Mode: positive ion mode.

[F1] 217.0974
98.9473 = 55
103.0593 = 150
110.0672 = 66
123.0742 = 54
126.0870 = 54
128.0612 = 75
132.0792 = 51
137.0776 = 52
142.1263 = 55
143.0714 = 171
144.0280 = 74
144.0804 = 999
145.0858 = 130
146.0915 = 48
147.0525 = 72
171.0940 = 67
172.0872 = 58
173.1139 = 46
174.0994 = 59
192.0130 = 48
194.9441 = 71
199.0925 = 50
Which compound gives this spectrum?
Ion C12H13N2O2+, likely [M+H]+ of C12H12N2O2; structure open. It comes off at 97 s.

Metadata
Organism or sample type: Bacillus subtilis
Instrument: maXis
Strain: EA-CB0015
Genotype: morphotype S
Project: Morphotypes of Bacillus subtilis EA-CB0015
Tags: Bacillus subtilis, Morphotype B. subtilis
